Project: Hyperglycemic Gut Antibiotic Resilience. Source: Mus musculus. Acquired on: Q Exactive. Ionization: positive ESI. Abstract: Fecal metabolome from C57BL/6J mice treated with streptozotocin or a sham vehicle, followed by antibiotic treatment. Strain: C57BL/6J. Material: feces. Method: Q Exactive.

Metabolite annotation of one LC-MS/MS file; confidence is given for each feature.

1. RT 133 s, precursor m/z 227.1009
{55.0541, 7}
{70.0648, 79} C4H8N+
{84.0438, 88} C4H6NO+
{84.0803, 11} C5H10N+
{116.0699, 100} C5H10NO2+
{126.0543, 8}
{127.0382, 9}
{127.0578, 8}
{135.0910, 6}
{149.0594, 13}
{163.0741, 9}
{163.0857, 7}
{167.0694, 6}
{181.0963, 26} C9H13N2O2+ (loss of CH2O2)
{181.1322, 8}
{191.0688, 8}
{209.0917, 23} C10H13N2O3+ (loss of H2O)
{227.1017, 49} precursor
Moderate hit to PyroGlu-Pro, C1(C(=O)N2CCCC2C(=O)O)CCC(=O)N1; C10H14N2O4 as [M+H]+. The formula is firmer than the structure. Class: Organic acids and derivatives / Carboxylic acids and derivatives.

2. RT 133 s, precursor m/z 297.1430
{60.0442, 4} C2H6NO+
{67.0538, 4} C5H7+
{69.0695, 3} C5H9+
{84.0803, 52} C5H10N+
{85.0643, 3} C5H9O+
{86.0958, 7} C5H12N+
{102.0906, 2}
{110.0956, 4} C7H12N+
{126.0542, 34} C6H8NO2+
{126.0906, 6} C7H12NO+
{128.1057, 2}
{130.0855, 12} C6H12NO2+
{154.0851, 2}
{192.1006, 13} C11H14NO2+
{194.1165, 2} C11H16NO2+
{210.1110, 5} C11H16NO3+ (loss of C3H5NO2)
{255.1326, 6} C12H19N2O4+ (loss of C2H2O)
{297.1425, 100} precursor
The ion is C14H21N2O5+. Likely class: Carboxylic acids and derivatives. (p = 1.00)

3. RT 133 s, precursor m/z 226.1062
{55.0542, 28} C4H7+
{59.0488, 4} C3H7O+
{70.0648, 10} C4H8N+
{82.0642, 4} C5H8N+
{83.0486, 11} C5H7O+
{101.0592, 18} C5H9O2+
{126.0543, 63} C6H8NO2+
{127.0378, 2}
{136.0744, 4} C8H10NO+ (loss of C3H6O3)
{151.0381, 14} C8H7O3+ (loss of C3H9NO)
{180.0639, 6} C9H10NO3+ (loss of C2H6O)
{180.1120, 8}
{182.0792, 3} C9H12NO3+ (loss of C2H4O)
{184.1069, 6}
{208.0580, 3}
{208.0948, 5} C11H14NO3+ (loss of H2O)
{209.0897, 3}
{226.1049, 100} precursor
Likely formula C11H15NO4 ([M+H]+, ion C11H16NO4+). (p = 0.90).
Ranked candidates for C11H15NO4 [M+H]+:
  5-(3-hydroxy-2-methyl-4-oxo-1-pyridinyl)pentanoic acid, Cc1c(O)c(=O)ccn1CCCCC(=O)O: 0.04
  Cc1cc(O)cc(=O)n1CCCCC(=O)O (in silico): 0.04
  4-(3,4-dimethyl-2,5-dioxopyrrol-1-yl)pentanoic acid, CC1=C(C)C(=O)N(C(C)CCC(=O)O)C1=O: 0.03
  not listed: 0.89

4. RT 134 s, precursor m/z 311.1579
{60.0442, 4} C2H6NO+
{67.0540, 5} C5H7+
{69.0694, 4} C5H9+
{70.0648, 6} C4H8N+
{74.0230, 3} C2H4NO2+
{84.0803, 54} C5H10N+
{85.0645, 5} C5H9O+
{86.0959, 9} C5H12N+
{110.0957, 3} C7H12N+
{125.0464, 10} C6H7NO2+•
{126.0904, 4} C7H12NO+
{130.0856, 13} C6H12NO2+
{140.0699, 33} C7H10NO2+
{154.0851, 3} C8H12NO2+
{206.1275, 3}
{224.1261, 3} C12H18NO3+ (loss of C3H5NO2)
{269.1481, 3} C13H21N2O4+ (loss of C2H2O)
{311.1580, 100} precursor
Likely formula C15H22N2O5 ([M+H]+, ion C15H23N2O5+). Likely class: Carboxylic acids and derivatives. (p = 0.97).
Ranked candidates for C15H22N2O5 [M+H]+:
  COc1cn(CCCCC(NC(C)=O)C(=O)O)c(C)cc1=O (in silico): 0.07
  CCc1c(O)c(=O)ccn1CCCCC(NC(C)=O)C(=O)O (in silico): 0.03
  not listed: 0.90

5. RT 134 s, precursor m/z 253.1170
{53.0386, 8} C4H5+
{60.0442, 10} C2H6NO+
{67.0539, 12} C5H7+
{72.0803, 8} C4H10N+
{82.0646, 57} C5H8N+
{84.0803, 100} C5H10N+
{96.0438, 68} C5H6NO+
{110.0594, 7} C6H8NO+
{120.0798, 16} C8H10N+
{124.0753, 11} C7H10NO+
{128.0698, 39} C6H10NO2+
{130.0854, 9} C6H12NO2+
{148.0748, 8} C9H10NO+
{165.1015, 22} C9H13N2O+ (loss of C3H4O3)
{166.0853, 62} C9H12NO2+ (loss of C3H5NO2)
{207.1116, 13} C11H15N2O2+ (loss of CH2O2)
{211.1063, 16} C10H15N2O3+ (loss of C2H2O)
{253.1170, 25} precursor
The ion is C12H17N2O4+. Likely class: Carboxylic acids and derivatives. (p = 0.99)

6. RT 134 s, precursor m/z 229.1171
{70.0648, 100} C4H8N+
{71.0488, 9} C4H7O+
{81.0695, 4}
{84.0803, 13} C5H10N+
{86.0960, 5} C5H12N+
{112.0749, 5} C6H10NO+
{113.0704, 14} C5H9N2O+
{114.0544, 7} C5H8NO2+
{115.0858, 4} C5H11N2O+
{116.0698, 4}
{129.1016, 12} C6H13N2O+
{133.0312, 6}
{134.0345, 5}
{140.0698, 3}
{159.0756, 19} C6H11N2O3+ (loss of C4H6O)
{183.0754, 6} C8H11N2O3+ (loss of C2H6O)
{211.1066, 16} C10H15N2O3+ (loss of H2O)
{229.1180, 6} precursor
Likely formula C10H16N2O4 ([M+H]+, ion C10H17N2O4+). Likely class: Carboxylic acids and derivatives. (p = 0.82).
Ranked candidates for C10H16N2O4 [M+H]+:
  C#CCCOC(=O)NCCCC(N)C(=O)O (in silico): 0.14
  not listed: 0.86

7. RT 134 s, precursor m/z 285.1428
{70.0648, 4}
{82.0646, 7} C5H8N+
{84.0803, 49} C5H10N+
{126.0546, 2}
{126.0907, 3}
{128.0699, 14} C6H10NO2+
{130.0856, 9} C6H12NO2+
{138.0905, 5} C8H12NO+
{152.0694, 3}
{162.0905, 3}
{180.1007, 100} C10H14NO2+
{225.1219, 22} C11H17N2O3+ (loss of C2H4O2)
{243.1318, 4} C11H19N2O4+ (loss of C2H2O)
{267.1320, 6} C13H19N2O4+ (loss of H2O)
{285.1422, 26} precursor
The ion is C13H21N2O5+. Likely class: Carboxylic acids and derivatives. (p = 1.00)

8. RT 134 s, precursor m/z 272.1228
{70.0648, 84} C4H8N+
{71.0488, 5} C4H7O+
{72.0804, 4} C4H10N+
{84.0803, 6} C5H10N+
{88.0747, 2}
{112.0749, 3}
{115.0496, 4} C4H7N2O2+
{116.0700, 20} C5H10NO2+
{139.0857, 6} C7H11N2O+
{149.0700, 14} C8H9N2O+
{158.0800, 3}
{166.0961, 12} C8H12N3O+
{167.0806, 41} C8H11N2O2+
{184.1070, 100} C8H14N3O2+ (loss of C3H4O3)
{226.1173, 46} C10H16N3O3+ (loss of CH2O2)
{230.1121, 22} C9H16N3O4+ (loss of C2H2O)
{254.1125, 12} C11H16N3O4+ (loss of H2O)
{272.1229, 31} precursor
Likely formula C11H17N3O5 ([M+H]+, ion C11H18N3O5+). Likely class: Carboxylic acids and derivatives. (p = 0.85)

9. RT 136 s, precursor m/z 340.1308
{69.0443, 16} C3H5N2+
{84.0803, 9} C5H10N+
{87.0257, 10} C4H7S+
{107.0485, 52} C7H7O+
{114.0367, 19} C5H8NS+
{122.0594, 10} C7H8NO+
{126.0366, 8} C6H8NS+
{128.0521, 13} C6H10NS+
{143.0626, 6} C6H11N2S+
{160.0417, 20} C6H10NO2S+
{163.0853, 7} C9H11N2O+
{178.0708, 7}
{189.0681, 100} C7H13N2O2S+
{224.0762, 6}
{229.0628, 11} C9H13N2O3S+
{235.1413, 7}
{305.0935, 5} C15H17N2O3S+ (loss of H2O + NH3)
{323.1037, 90} C15H19N2O4S+ (loss of NH3)
The ion is C15H22N3O4S+. Likely class: Carboxylic acids and derivatives. (p = 0.93)

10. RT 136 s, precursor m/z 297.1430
{60.0442, 4} C2H6NO+
{67.0539, 4} C5H7+
{69.0695, 2} C5H9+
{74.0231, 2} C2H4NO2+
{84.0803, 44} C5H10N+
{85.0642, 4} C5H9O+
{86.0959, 6} C5H12N+
{102.0905, 2} C5H12NO+
{110.0960, 2} C7H12N+
{126.0542, 27} C6H8NO2+
{126.0905, 5} C7H12NO+
{130.0856, 12} C6H12NO2+
{154.0853, 2} C8H12NO2+
{192.1006, 10} C11H14NO2+
{194.1169, 2} C11H16NO2+
{210.1105, 5} C11H16NO3+ (loss of C3H5NO2)
{255.1323, 5} C12H19N2O4+ (loss of C2H2O)
{297.1426, 100} precursor
The ion is C14H21N2O5+. Likely class: Carboxylic acids and derivatives. (p = 1.00)

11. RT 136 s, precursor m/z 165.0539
{57.0333, 3}
{67.0539, 5} C5H7+ (loss of C4H2O3)
{68.9966, 5} C3HO2+ (loss of C6H8O)
{79.0538, 2}
{81.0694, 10} C6H9+ (loss of C3O3)
{91.0536, 8} C7H7+ (loss of C2H2O3)
{93.0693, 2}
{95.0485, 3}
{95.0849, 3}
{109.0642, 10} C7H9O+ (loss of C2O2)
{109.1004, 3}
{119.0481, 6} C8H7O+ (loss of CH2O2)
{119.0848, 3}
{123.0433, 44} C7H7O2+ (loss of C2H2O)
{137.0589, 100} C8H9O2+ (loss of CO)
{137.0952, 3}
{137.1066, 3}
{165.0535, 58} precursor
The ion is C9H9O3+. (p = 1.00)

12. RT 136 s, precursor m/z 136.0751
{91.0537, 100} C7H7+ (loss of CH3NO)
{136.0749, 22} precursor
The ion is C8H10NO+. Likely class: Benzene and substituted derivatives. (p = 1.00)

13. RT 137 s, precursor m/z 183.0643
{56.9421, 4}
{57.0335, 4}
{57.0698, 4}
{67.0539, 6} C5H7+
{71.0488, 4}
{72.9367, 4}
{81.0694, 10} C6H9+
{91.0536, 5} C7H7+ (loss of C2H4O4)
{95.0487, 4}
{95.0850, 6} C7H11+ (loss of C2O4)
{109.0640, 10} C7H9O+ (loss of C2H2O3)
{113.9630, 23}
{123.0433, 42} C7H7O2+ (loss of C2H4O2)
{131.9734, 9}
{137.0590, 100} C8H9O2+ (loss of CH2O2)
{155.0806, 5}
{159.9683, 5}
{165.0536, 54} C9H9O3+ (loss of H2O)
The ion is C9H11O4+. (p = 1.00)

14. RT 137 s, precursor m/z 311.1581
{60.0442, 5} C2H6NO+
{67.0541, 4} C5H7+
{69.0694, 3} C5H9+
{70.0648, 5} C4H8N+
{72.0437, 2}
{84.0802, 63} C5H10N+
{85.0641, 6} C5H9O+
{86.0959, 9} C5H12N+
{110.0958, 3} C7H12N+
{125.0461, 7} C6H7NO2+•
{126.0906, 6} C7H12NO+
{130.0855, 12} C6H12NO2+
{140.0698, 32} C7H10NO2+
{154.0850, 3} C8H12NO2+
{206.1277, 3}
{224.1267, 3} C12H18NO3+ (loss of C3H5NO2)
{269.1476, 4} C13H21N2O4+ (loss of C2H2O)
{311.1581, 100} precursor
Likely formula C15H22N2O5 ([M+H]+, ion C15H23N2O5+). Likely class: Carboxylic acids and derivatives. (p = 0.97).
Ranked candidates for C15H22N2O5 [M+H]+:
  COc1cn(CCCCC(NC(C)=O)C(=O)O)c(C)cc1=O (in silico): 0.07
  CCc1c(O)c(=O)ccn1CCCCC(NC(C)=O)C(=O)O (in silico): 0.03
  not listed: 0.90

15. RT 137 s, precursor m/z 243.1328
{70.0647, 12} C4H8N+
{82.0645, 4} C5H8N+
{84.0439, 7} C4H6NO+
{84.0803, 46} C5H10N+
{86.0959, 13} C5H12N+
{110.0958, 18} C7H12N+
{116.0697, 4}
{128.0698, 5} C6H10NO2+
{130.0855, 8} C6H12NO2+
{138.0905, 100} C8H12NO+
{156.1007, 4} C8H14NO2+ (loss of C3H5NO2)
{179.0693, 6} C10H11O3+ (loss of CH8N2O)
{197.1271, 10} C10H17N2O2+ (loss of CH2O2)
{201.1220, 19} C9H17N2O3+ (loss of C2H2O)
{215.1380, 10} C10H19N2O3+ (loss of CO)
{225.1222, 12} C11H17N2O3+ (loss of H2O)
{226.1614, 7}
{243.1323, 72} precursor
The ion is C11H19N2O4+. Likely class: Carboxylic acids and derivatives. (p = 1.00).
Ranked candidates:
  Naepl, CC(=O)NC(CCCCNC=CC=O)C(=O)O as [M+H]+: 0.28
  CC(=O)NC(CCCCNC(C)C(=O)O)C(=O)O as [M+H-H2O]+: 0.22
  not listed: 0.50

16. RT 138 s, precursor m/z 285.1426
{70.0648, 6} C4H8N+
{82.0646, 7} C5H8N+
{84.0803, 52} C5H10N+
{126.0906, 4}
{128.0701, 13} C6H10NO2+
{128.0812, 3}
{130.0854, 10} C6H12NO2+
{138.0905, 5} C8H12NO+
{152.0692, 4}
{162.0906, 5} C10H12NO+
{179.1168, 3}
{180.1007, 100} C10H14NO2+
{221.1264, 3}
{225.1217, 20} C11H17N2O3+ (loss of C2H4O2)
{239.1373, 3}
{243.1308, 3}
{267.1319, 7} C13H19N2O4+ (loss of H2O)
{285.1424, 29} precursor
The ion is C13H21N2O5+. Likely class: Carboxylic acids and derivatives. (p = 1.00)

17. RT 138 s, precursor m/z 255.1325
{70.0647, 25} C4H8N+
{82.0647, 16} C5H8N+
{84.0802, 100} C5H10N+
{95.0484, 10} C6H7O+
{105.0329, 68} C7H5O+
{130.0857, 10} C6H12NO2+
{134.0955, 11} C9H12N+
{148.1111, 49} C10H14N+
{150.0904, 32} C9H12NO+
{150.1019, 9}
{167.1170, 19} C9H15N2O+ (loss of C3H4O3)
{175.1219, 42} C11H15N2+ (loss of CH4O4)
{177.0534, 10} C10H9O3+ (loss of C2H10N2O)
{209.0946, 60}
{209.1262, 23}
{213.1212, 15} C10H17N2O3+ (loss of C2H2O)
{237.1212, 14} C12H17N2O3+ (loss of H2O)
{255.1328, 56} precursor
The ion is C12H19N2O4+. Likely class: Carboxylic acids and derivatives. (p = 0.97).
Ranked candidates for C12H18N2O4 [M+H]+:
  Pyridosine, Cc1cc(=O)c(O)cn1CCCCC(N)C(=O)O: 0.06
  pyrraline, NC(CCCCn1c(C=O)ccc1CO)C(=O)O: 0.04
  2-acetamido-6-(5-oxo-2H-pyrrol-1-yl)hexanoic acid, CC(=O)NC(CCCCN1CC=CC1=O)C(=O)O: 0.04
  not listed: 0.86

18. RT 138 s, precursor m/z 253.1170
{60.0442, 13} C2H6NO+
{67.0539, 12} C5H7+
{82.0646, 51} C5H8N+
{84.0803, 100} C5H10N+
{85.0640, 7} C5H9O+
{96.0437, 50} C5H6NO+
{110.0598, 9} C6H8NO+
{120.0801, 20} C8H10N+
{122.0595, 9} C7H8NO+
{124.0752, 9} C7H10NO+
{128.0697, 34} C6H10NO2+
{130.0856, 10} C6H12NO2+
{165.1016, 14} C9H13N2O+ (loss of C3H4O3)
{166.0853, 53} C9H12NO2+ (loss of C3H5NO2)
{207.1105, 18}
{211.1053, 15}
{235.1054, 10} C12H15N2O3+ (loss of H2O)
{253.1158, 35} precursor
The ion is C12H17N2O4+. Likely class: Carboxylic acids and derivatives. (p = 0.99)

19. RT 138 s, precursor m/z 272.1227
{70.0647, 79} C4H8N+
{71.0487, 4}
{72.0802, 3}
{74.0230, 2}
{84.0803, 4}
{112.0748, 3}
{115.0498, 4} C4H7N2O2+
{116.0699, 18} C5H10NO2+
{139.0856, 5} C7H11N2O+
{149.0701, 14} C8H9N2O+
{158.0805, 4}
{166.0961, 11} C8H12N3O+
{167.0804, 36} C8H11N2O2+
{184.1069, 100} C8H14N3O2+ (loss of C3H4O3)
{226.1171, 44} C10H16N3O3+ (loss of CH2O2)
{230.1120, 21} C9H16N3O4+ (loss of C2H2O)
{254.1120, 13} C11H16N3O4+ (loss of H2O)
{272.1223, 31} precursor
The ion is C11H18N3O5+. Likely class: Carboxylic acids and derivatives. (p = 1.00)

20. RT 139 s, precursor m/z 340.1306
{69.0444, 16} C3H5N2+
{84.0803, 10} C5H10N+
{87.0257, 11} C4H7S+
{107.0485, 63} C7H7O+
{114.0365, 22} C5H8NS+
{122.0591, 11} C7H8NO+
{126.0363, 8} C6H8NS+
{128.0521, 9} C6H10NS+
{143.0631, 9} C6H11N2S+
{160.0419, 24} C6H10NO2S+
{163.0859, 9} C9H11N2O+
{189.0680, 100} C7H13N2O2S+
{224.0768, 6}
{229.0628, 14} C9H13N2O3S+
{235.1428, 12} C13H19N2O2+
{295.1096, 7} C14H19N2O3S+ (loss of CH3NO)
{305.0929, 6} C15H17N2O3S+ (loss of H2O + NH3)
{323.1038, 98} C15H19N2O4S+ (loss of NH3)
The ion is C15H22N3O4S+. Likely class: Carboxylic acids and derivatives. (p = 0.93)

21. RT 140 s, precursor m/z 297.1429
{60.0442, 4} C2H6NO+
{67.0539, 4} C5H7+
{69.0694, 2} C5H9+
{74.0232, 2}
{84.0803, 52} C5H10N+
{85.0643, 4} C5H9O+
{86.0959, 7} C5H12N+
{102.0908, 2}
{110.0959, 2} C7H12N+
{126.0542, 31} C6H8NO2+
{126.0907, 6} C7H12NO+
{130.0855, 12} C6H12NO2+
{154.0853, 2} C8H12NO2+
{192.1003, 12} C11H14NO2+
{194.1160, 2} C11H16NO2+
{210.1113, 4} C11H16NO3+ (loss of C3H5NO2)
{255.1320, 6} C12H19N2O4+ (loss of C2H2O)
{297.1426, 100} precursor
Likely formula C14H20N2O5 ([M+H]+, ion C14H21N2O5+). Likely class: Carboxylic acids and derivatives. (p = 0.96).
Ranked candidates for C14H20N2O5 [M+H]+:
  CC(=O)NC(CCCCn1cc(O)c(=O)cc1C)C(=O)O (in silico): 0.10
  CC(=O)NC(CCCCn1ccc(=O)c(O)c1C)C(=O)O (in silico): 0.07
  not listed: 0.83

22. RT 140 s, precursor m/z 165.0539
{57.0332, 3}
{67.0539, 3}
{68.9967, 4} C3HO2+ (loss of C6H8O)
{81.0693, 9} C6H9+ (loss of C3O3)
{91.0537, 9} C7H7+ (loss of C2H2O3)
{95.0485, 4}
{95.0850, 4}
{105.0692, 3}
{109.0642, 10} C7H9O+ (loss of C2O2)
{109.1006, 2}
{114.0541, 3}
{119.0483, 5} C8H7O+ (loss of CH2O2)
{119.0847, 3}
{123.0433, 43} C7H7O2+ (loss of C2H2O)
{137.0589, 100} C8H9O2+ (loss of CO)
{137.1065, 3}
{148.1113, 3}
{165.0536, 55} precursor
The ion is C9H9O3+. (p = 1.00)

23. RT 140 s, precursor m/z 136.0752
{91.0537, 100} C7H7+ (loss of CH3NO)
{136.0750, 26} precursor
The ion is C8H10NO+. Likely class: Benzene and substituted derivatives. (p = 1.00)

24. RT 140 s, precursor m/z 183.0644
{56.9421, 6}
{57.0334, 5} C3H5O+
{57.0698, 6}
{67.0539, 6} C5H7+
{71.0488, 6} C4H7O+
{81.0693, 12} C6H9+
{91.0535, 6} C7H7+ (loss of C2H4O4)
{95.0849, 7} C7H11+ (loss of C2O4)
{109.0642, 10} C7H9O+ (loss of C2H2O3)
{109.1005, 5}
{113.9630, 30}
{123.0433, 44} C7H7O2+ (loss of C2H4O2)
{131.9735, 9}
{137.0589, 100} C8H9O2+ (loss of CH2O2)
{141.9579, 5}
{155.0810, 6}
{159.9682, 6}
{165.0536, 58} C9H9O3+ (loss of H2O)
The ion is C9H11O4+. (p = 1.00)

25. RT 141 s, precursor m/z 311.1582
{60.0441, 4} C2H6NO+
{67.0539, 5} C5H7+
{69.0695, 3} C5H9+
{70.0647, 4} C4H8N+
{84.0803, 56} C5H10N+
{85.0643, 5} C5H9O+
{86.0959, 9} C5H12N+
{102.0907, 2} C5H12NO+
{110.0959, 4} C7H12N+
{125.0465, 8} C6H7NO2+•
{126.0908, 5} C7H12NO+
{130.0855, 12} C6H12NO2+
{140.0698, 33} C7H10NO2+
{154.0854, 3} C8H12NO2+
{206.1276, 3}
{224.1273, 2} C12H18NO3+ (loss of C3H5NO2)
{269.1477, 4} C13H21N2O4+ (loss of C2H2O)
{311.1582, 100} precursor
Likely formula C15H22N2O5 ([M+H]+, ion C15H23N2O5+). Likely class: Carboxylic acids and derivatives. (p = 0.97).
Ranked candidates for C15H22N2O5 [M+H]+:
  COc1cn(CCCCC(NC(C)=O)C(=O)O)c(C)cc1=O (in silico): 0.07
  CCc1c(O)c(=O)ccn1CCCCC(NC(C)=O)C(=O)O (in silico): 0.03
  not listed: 0.90

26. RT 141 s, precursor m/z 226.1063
{55.0542, 30} C4H7+
{59.0490, 6} C3H7O+
{70.0648, 9} C4H8N+
{83.0486, 13} C5H7O+
{101.0591, 24} C5H9O2+
{126.0543, 70} C6H8NO2+
{149.0703, 2}
{151.0381, 14} C8H7O3+ (loss of C3H9NO)
{152.0696, 3}
{180.0640, 2}
{180.1122, 7}
{184.1070, 11}
{226.1055, 100} precursor
Likely formula C11H15NO4 ([M+H]+, ion C11H16NO4+). (p = 0.90).
Ranked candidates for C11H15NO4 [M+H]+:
  5-(3-hydroxy-2-methyl-4-oxo-1-pyridinyl)pentanoic acid, Cc1c(O)c(=O)ccn1CCCCC(=O)O: 0.17
  Cc1cc(O)cc(=O)n1CCCCC(=O)O (in silico): 0.06
  not listed: 0.77

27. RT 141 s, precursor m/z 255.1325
{70.0648, 16} C4H8N+
{82.0645, 19} C5H8N+
{84.0803, 100} C5H10N+
{94.0645, 11} C6H8N+
{105.0329, 71} C7H5O+
{126.0543, 9} C6H8NO2+
{130.0858, 12} C6H12NO2+
{134.0953, 14} C9H12N+
{148.1112, 59} C10H14N+
{150.0906, 36} C9H12NO+
{158.0955, 10} C11H12N+ (loss of CH7NO4)
{167.1171, 18} C9H15N2O+ (loss of C3H4O3)
{175.1219, 52} C11H15N2+ (loss of CH4O4)
{209.0948, 55}
{209.1260, 23}
{213.1219, 17} C10H17N2O3+ (loss of C2H2O)
{237.1220, 16} C12H17N2O3+ (loss of H2O)
{255.1326, 48} precursor
The ion is C12H19N2O4+. Likely class: Carboxylic acids and derivatives. (p = 0.97)

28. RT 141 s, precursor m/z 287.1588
{70.0647, 8} C4H8N+
{84.0803, 100} C5H10N+
{105.0330, 4} C7H5O+
{116.0700, 4} C5H10NO2+
{126.0907, 20} C7H12NO+
{130.0854, 3}
{136.1111, 3}
{140.1061, 6} C8H14NO+
{162.0538, 11}
{181.1324, 9} C10H17N2O+
{182.1171, 2}
{199.1431, 29} C10H19N2O2+ (loss of C3H4O3)
{241.1166, 2}
{241.1532, 30} C12H21N2O3+ (loss of CH2O2)
{242.0094, 7}
{245.1488, 6} C11H21N2O4+ (loss of C2H2O)
{269.1477, 11} C13H21N2O4+ (loss of H2O)
{287.1587, 24} precursor
Likely formula C13H22N2O5 ([M+H]+, ion C13H23N2O5+). Likely class: Carboxylic acids and derivatives. (p = 0.98).
Ranked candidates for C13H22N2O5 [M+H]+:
  CC(=O)NC(CCCCN1CCCC1C(=O)O)C(=O)O (in silico): 0.19
  not listed: 0.81

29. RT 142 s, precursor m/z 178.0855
{60.0442, 40} C2H6NO+
{91.0537, 100} C7H7+ (loss of C3H5NO2)
{136.0862, 3}
{143.0154, 4}
{178.0837, 5} precursor
The ion is C10H12NO2+. Likely class: Benzene and substituted derivatives. (p = 1.00)
